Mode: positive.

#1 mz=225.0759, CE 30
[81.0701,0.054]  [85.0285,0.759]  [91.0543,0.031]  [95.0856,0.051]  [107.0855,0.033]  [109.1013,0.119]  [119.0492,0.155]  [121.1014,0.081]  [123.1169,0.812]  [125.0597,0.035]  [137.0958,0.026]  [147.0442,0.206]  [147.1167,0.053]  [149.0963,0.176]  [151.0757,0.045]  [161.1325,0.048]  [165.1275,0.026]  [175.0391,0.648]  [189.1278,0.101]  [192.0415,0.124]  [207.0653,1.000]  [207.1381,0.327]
Sinapic acid, COc1cc(C=CC(=O)O)cc(OC)c1O or a close isomer (C11H12O5, [M+H]+). tR 229 s.
Peak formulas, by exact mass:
- 207.0653 = C11H11O4+
- 192.0415 = C10H8O4+•
- 175.0391 = C10H7O3+
- 151.0757 = C9H11O2+
- 147.0442 = C9H7O2+
- 119.0492 = C8H7O+
- 109.1013 = C8H13+
- 95.0856 = C7H11+
- 85.0285 = C4H5O2+
- 81.0701 = C6H9+
Chance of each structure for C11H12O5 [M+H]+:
- Sinapic acid, COc1cc(C=CC(=O)O)cc(OC)c1O, p=0.49
- 3-(3-hydroxy-4,5-dimethoxyphenyl)prop-2-enoic acid, COc1cc(C=CC(=O)O)cc(O)c1OC, p=0.04
- other, p=0.47

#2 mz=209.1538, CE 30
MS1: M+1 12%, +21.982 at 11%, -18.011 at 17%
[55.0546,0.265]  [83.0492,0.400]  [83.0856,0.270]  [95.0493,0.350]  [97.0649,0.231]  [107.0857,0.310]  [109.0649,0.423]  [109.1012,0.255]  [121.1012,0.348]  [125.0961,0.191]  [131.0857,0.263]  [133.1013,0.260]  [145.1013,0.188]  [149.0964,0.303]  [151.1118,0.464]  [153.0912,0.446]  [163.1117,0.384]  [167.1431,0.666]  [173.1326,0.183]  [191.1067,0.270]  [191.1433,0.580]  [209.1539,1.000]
C13H21O2+; most likely C13H20O2 as [M+H]+. No structure assigned. tR 229 s.
Peak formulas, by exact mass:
- 209.1539 = precursor
- 191.1433 = C13H19O+
- 173.1326 = C13H17+
- 167.1431 = C11H19O+
- 163.1117 = C11H15O+
- 153.0912 = C9H13O2+
- 151.1118 = C10H15O+
- 149.0964 = C10H13O+
- 145.1013 = C11H13+
- 133.1013 = C10H13+
- 131.0857 = C10H11+
- 125.0961 = C8H13O+
- 121.1012 = C9H13+
- 109.1012 = C8H13+
- 109.0649 = C7H9O+
- 107.0857 = C8H11+
- 97.0649 = C6H9O+
- 95.0493 = C6H7O+
- 83.0856 = C6H11+
- 83.0492 = C5H7O+
- 55.0546 = C4H7+

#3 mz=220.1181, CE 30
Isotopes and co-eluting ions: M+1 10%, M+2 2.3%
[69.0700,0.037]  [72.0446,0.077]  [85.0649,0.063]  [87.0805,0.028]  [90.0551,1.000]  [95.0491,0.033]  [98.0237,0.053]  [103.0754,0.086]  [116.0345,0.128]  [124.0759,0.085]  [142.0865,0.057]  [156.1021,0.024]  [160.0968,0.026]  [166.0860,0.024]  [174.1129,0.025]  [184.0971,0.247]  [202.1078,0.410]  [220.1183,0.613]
[M+H]+, C9H17NO5, CC(C)(CO)C(O)C(=O)NCCC(=O)O, pantothenic acid [level 2]. Compound class: Organooxygen compounds. tR 228 s.
Peak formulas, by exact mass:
- 220.1183 = precursor
- 202.1078 = C9H16NO4+
- 184.0971 = C9H14NO3+
- 174.1129 = C8H16NO3+
- 166.0860 = C9H12NO2+
- 160.0968 = C7H14NO3+
- 156.1021 = C8H14NO2+
- 142.0865 = C7H12NO2+
- 124.0759 = C7H10NO+
- 116.0345 = C4H6NO3+
- 103.0754 = C5H11O2+
- 98.0237 = C4H4NO2+
- 95.0491 = C6H7O+
- 90.0551 = C3H8NO2+
- 87.0805 = C5H11O+
- 85.0649 = C5H9O+
- 72.0446 = C3H6NO+
- 69.0700 = C5H9+

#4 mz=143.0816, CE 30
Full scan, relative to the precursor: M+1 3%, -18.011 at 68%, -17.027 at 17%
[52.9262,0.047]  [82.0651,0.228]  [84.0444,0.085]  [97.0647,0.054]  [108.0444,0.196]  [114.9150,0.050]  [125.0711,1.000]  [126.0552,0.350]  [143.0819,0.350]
C6H11N2O2+; most likely C6H10N2O2 as [M+H]+. No structure assigned. tR 228 s.
Peak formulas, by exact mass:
- 143.0819 = precursor
- 126.0552 = C6H8NO2+
- 125.0711 = C6H9N2O+
- 108.0444 = C6H6NO+
- 84.0444 = C4H6NO+
- 82.0651 = C5H8N+

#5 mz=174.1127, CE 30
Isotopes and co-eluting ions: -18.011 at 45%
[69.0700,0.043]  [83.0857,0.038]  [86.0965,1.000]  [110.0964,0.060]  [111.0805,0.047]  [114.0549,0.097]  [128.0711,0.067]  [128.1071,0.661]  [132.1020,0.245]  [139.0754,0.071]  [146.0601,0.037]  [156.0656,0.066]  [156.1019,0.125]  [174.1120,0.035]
Ion formula C8H16NO3+; adduct and structure open. Class: Carboxylic acids and derivatives. tR 229 s.
Peak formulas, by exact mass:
- 174.1120 = precursor
- 156.1019 = C8H14NO2+
- 139.0754 = C8H11O2+
- 132.1020 = C6H14NO2+
- 128.1071 = C7H14NO+
- 128.0711 = C6H10NO2+
- 114.0549 = C5H8NO2+
- 111.0805 = C7H11O+
- 110.0964 = C7H12N+
- 86.0965 = C5H12N+
- 69.0700 = C5H9+

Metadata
Species: Arabidopsis thaliana
Acquired on: Thermo Q Exactive HF hybrid Orbitrap
Sample: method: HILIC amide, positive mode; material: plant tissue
Dataset: Arabidopsis Nit1 knockout metabolomics
